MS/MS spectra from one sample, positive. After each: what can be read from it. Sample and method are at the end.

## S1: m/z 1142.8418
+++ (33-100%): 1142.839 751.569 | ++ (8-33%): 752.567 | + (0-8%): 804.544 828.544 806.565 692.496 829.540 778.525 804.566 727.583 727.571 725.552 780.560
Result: No annotation. Retention time: 6.0 min.

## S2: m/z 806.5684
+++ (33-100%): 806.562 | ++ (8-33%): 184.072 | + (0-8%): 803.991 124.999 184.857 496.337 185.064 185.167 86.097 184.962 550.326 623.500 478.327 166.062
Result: Main product ions: 496.337 C24H51NO7P+, 124.999 C2H6O4P+. phosphatidylcholine; PC 38:6; C46H80NO8P; [M+H]+. Retention time: 6.1 min.

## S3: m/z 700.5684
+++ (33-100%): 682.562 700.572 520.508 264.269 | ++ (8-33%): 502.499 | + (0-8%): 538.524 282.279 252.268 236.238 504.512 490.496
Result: HexCer 18:1;O2/16:0, C40H77NO8, [M+H]+; hexosylceramide by its class-specific fragments. Retention time: 6.1 min.

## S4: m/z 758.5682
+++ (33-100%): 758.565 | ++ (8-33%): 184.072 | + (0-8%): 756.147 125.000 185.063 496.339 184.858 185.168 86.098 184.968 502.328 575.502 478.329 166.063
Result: Fragments are those of a phosphatidylcholine. Mass fits PC 34:2, C42H80NO8P, as [M+H]+. Retention time: 6.2 min.

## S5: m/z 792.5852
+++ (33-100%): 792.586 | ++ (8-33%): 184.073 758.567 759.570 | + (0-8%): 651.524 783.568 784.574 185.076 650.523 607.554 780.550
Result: Level 3: PC O-38:6 | C46H82NO7P | [M+H]+. Only the total of carbons and double bonds is known. Retention time: 6.3 min.

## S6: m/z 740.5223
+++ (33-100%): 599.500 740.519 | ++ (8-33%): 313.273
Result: Peaks explained: 599.500 C39H67O4+, 313.273 C19H37O3+. The ion is C41H75NO8P+. Confidence 1.00. Retention time: 6.3 min.

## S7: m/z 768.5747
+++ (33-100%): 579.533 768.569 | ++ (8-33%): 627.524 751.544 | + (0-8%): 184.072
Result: Fragment formulas: 751.544 C40H80O10P+, 579.533 C37H71O4+. Lipid: PG 34:0 (C40H79O10P, [M+NH4]+). Retention time: 6.4 min.

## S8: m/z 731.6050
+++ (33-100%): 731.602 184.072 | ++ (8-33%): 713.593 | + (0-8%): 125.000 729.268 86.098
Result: Lipid: SM 36:1;O2 (C41H83N2O6P, [M+H]+). Only the total of carbons and double bonds is known. Retention time: 6.5 min.

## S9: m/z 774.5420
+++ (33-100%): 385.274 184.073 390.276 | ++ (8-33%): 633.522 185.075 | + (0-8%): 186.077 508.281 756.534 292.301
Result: Main product ions: 756.534 C45H75NO6P+, 508.281 C27H43NO6P+, 385.274 C25H37O3+, 184.073 C5H15NO4P+. The ion is C45H77NO7P+. Class: Glycerophospholipids. Confidence 1.00. Retention time: 6.6 min.

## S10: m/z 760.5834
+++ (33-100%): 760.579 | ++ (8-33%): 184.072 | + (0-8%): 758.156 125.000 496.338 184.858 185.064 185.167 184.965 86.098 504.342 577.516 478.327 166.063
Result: Lipid: PC 34:1 (C42H82NO8P, [M+H]+). Sum composition; the individual chains are not resolved. Retention time: 6.7 min.

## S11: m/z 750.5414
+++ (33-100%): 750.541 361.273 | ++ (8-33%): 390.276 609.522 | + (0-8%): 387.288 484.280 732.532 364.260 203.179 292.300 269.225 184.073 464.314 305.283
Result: Likely formula C43H76NO7P ([M+H]+, ion C43H77NO7P+). Class: Glycerophospholipids. Confidence 0.99. Retention time: 6.8 min.

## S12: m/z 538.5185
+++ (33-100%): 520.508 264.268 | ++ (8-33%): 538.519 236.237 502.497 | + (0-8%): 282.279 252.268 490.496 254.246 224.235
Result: Main product ions: 520.508 C34H66NO2+, 502.497 C34H64NO+, 264.268 C18H34N+, 236.237 C16H30N+. Fragments are those of a ceramide. Mass fits Cer 34:1;O2, C34H67NO3, as [M+H]+. Retention time: 6.8 min.

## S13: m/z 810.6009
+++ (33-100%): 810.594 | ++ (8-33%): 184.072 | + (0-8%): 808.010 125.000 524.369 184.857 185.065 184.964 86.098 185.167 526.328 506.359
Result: Fragments are those of a phosphatidylcholine. Mass fits PC 38:4, C46H84NO8P, as [M+H]+. Retention time: 6.8 min.

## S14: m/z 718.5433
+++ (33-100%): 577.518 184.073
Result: The ion is C39H77NO8P+. Confidence 0.99. Retention time: 6.8 min.

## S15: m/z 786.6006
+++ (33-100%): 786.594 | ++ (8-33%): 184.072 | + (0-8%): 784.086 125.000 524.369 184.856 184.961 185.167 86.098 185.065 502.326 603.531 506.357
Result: phosphatidylcholine; PC 36:2; C44H84NO8P; [M+H]+. Only the total of carbons and double bonds is known. Retention time: 6.9 min.

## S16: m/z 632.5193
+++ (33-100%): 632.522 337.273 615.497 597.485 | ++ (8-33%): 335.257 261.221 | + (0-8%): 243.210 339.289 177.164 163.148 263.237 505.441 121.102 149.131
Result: Likely formula C39H66O5 ([M+NH4]+, ion C39H70NO5+). Class: Glycerolipids. Confidence 0.99. Retention time: 6.9 min.

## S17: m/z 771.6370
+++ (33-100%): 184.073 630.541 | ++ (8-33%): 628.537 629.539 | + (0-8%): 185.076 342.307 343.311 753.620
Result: [M+H]+ of SM 39:2;O2, C44H87N2O6P (rule-based lipid annotation). Sum composition; the individual chains are not resolved. Retention time: 6.9 min.

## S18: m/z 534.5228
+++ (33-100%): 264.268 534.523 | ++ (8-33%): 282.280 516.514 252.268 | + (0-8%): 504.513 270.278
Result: Fragment formulas: 516.514 C35H66NO+, 282.280 C18H36NO+, 264.268 C18H34N+, 252.268 C17H34N+. The ion is C35H68NO2+. Class: Sphingolipids. Confidence 1.00. Retention time: 7.1 min.

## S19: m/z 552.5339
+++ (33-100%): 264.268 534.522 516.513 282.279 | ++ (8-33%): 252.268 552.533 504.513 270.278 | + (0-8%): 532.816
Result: Fragments are those of a ceramide. Mass fits Cer 18:1;O2/17:0, C35H69NO3, as [M+H]+. Retention time: 7.1 min.

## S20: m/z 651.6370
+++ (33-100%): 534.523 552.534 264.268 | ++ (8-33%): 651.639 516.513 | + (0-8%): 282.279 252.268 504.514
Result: [M+NH4]+ of Cer 41:2;O2, C41H79NO3. Confidence 0.91. Retention time: 7.1 min.

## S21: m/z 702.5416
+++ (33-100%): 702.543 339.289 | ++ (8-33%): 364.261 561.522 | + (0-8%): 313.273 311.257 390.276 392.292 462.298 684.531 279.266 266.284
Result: Fragments: 561.522 C37H69O3+, 339.289 C21H39O3+, 313.273 C19H37O3+, 311.257 C19H35O3+. Likely formula C39H76NO7P ([M+H]+, ion C39H77NO7P+). Class: Glycerophospholipids. Confidence 1.00. Retention time: 7.1 min.

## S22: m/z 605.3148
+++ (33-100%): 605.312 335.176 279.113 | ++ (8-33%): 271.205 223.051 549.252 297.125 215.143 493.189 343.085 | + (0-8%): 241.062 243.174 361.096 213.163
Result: [M+H]+ of C33H50O6P2. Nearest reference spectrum Bis (2,4-di-tert-butylphenyl) pentaerythritol diphosphite, CC(C)(C)c1ccc(OP2OCC3(CO2)COP(Oc2ccc(C(C)(C)C)cc2C(C)(C)C)OC3)c(C(C)(C)C)c1; the fit is partial, so an isomer is as likely. Retention time: 7.2 min.

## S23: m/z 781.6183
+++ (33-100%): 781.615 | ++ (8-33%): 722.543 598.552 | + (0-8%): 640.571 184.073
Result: Likely formula C43H87N2O6P ([M+Na]+, ion C43H87N2NaO6P+). Class: Sphingolipids. Confidence 0.90. Retention time: 7.2 min.

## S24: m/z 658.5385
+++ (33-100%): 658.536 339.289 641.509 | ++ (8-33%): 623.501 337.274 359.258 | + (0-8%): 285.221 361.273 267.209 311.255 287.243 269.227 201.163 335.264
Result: diacylglycerol; DG 38:6; C41H68O5; [M+NH4]+. Sum composition; the individual chains are not resolved. Retention time: 7.2 min.

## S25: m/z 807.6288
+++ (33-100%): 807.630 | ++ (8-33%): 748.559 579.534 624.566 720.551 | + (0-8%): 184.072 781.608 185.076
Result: [M+Na]+ of SM 40:2;O2, C45H89N2O6P. Confidence 0.97. Retention time: 7.2 min.

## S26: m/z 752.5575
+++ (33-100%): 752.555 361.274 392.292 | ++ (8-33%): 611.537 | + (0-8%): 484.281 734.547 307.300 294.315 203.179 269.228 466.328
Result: [M+H]+ of PE O-38:5, C43H78NO7P. Confidence 0.99. Retention time: 7.3 min.

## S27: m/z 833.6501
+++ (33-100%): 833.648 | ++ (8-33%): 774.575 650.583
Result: [M+Na]+ of SM 42:3;O2, C47H91N2O6P. Confidence 1.00. Retention time: 7.3 min.

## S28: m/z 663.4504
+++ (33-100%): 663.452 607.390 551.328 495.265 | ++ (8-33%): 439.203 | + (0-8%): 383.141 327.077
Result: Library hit: Tris(2,4-di-tert-butylphenyl)phosphate; C42H63O4P; [M+H]+; CC(C)(C)c1ccc(OP(=O)(Oc2ccc(C(C)(C)C)cc2C(C)(C)C)Oc2ccc(C(C)(C)C)cc2C(C)(C)C)c(C(C)(C)C)c1. No standard was run, so an isomer is possible. Class: Organic acids and derivatives / Organic phosphoric acids and derivatives. Retention time: 7.5 min.

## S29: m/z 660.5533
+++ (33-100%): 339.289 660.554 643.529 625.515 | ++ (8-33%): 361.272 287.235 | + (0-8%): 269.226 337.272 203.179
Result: Level 3: DG 18:1_20:4 | C41H70O5 | [M+NH4]+. Retention time: 7.6 min.

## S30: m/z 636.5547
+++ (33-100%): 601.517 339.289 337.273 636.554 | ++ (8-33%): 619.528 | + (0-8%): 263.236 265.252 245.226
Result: Fragments: 619.528 C39H71O5+, 601.517 C39H69O4+, 339.289 C21H39O3+, 337.273 C21H37O3+, 263.236 C18H31O+. [M+NH4]+ of DG 18:1_18:2, C39H70O5 (rule-based lipid annotation). Chain lengths come from the fragments; sn-positions and double-bond positions are open. Retention time: 7.6 min.

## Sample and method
Sample origin: Homo sapiens
Sample: treatment: peak exercise; clinical group: scleroderma, high risk, normal pulmonary pressures; material: plasma; method: reversed-phase LC-MS, positive mode, QTOF
Study: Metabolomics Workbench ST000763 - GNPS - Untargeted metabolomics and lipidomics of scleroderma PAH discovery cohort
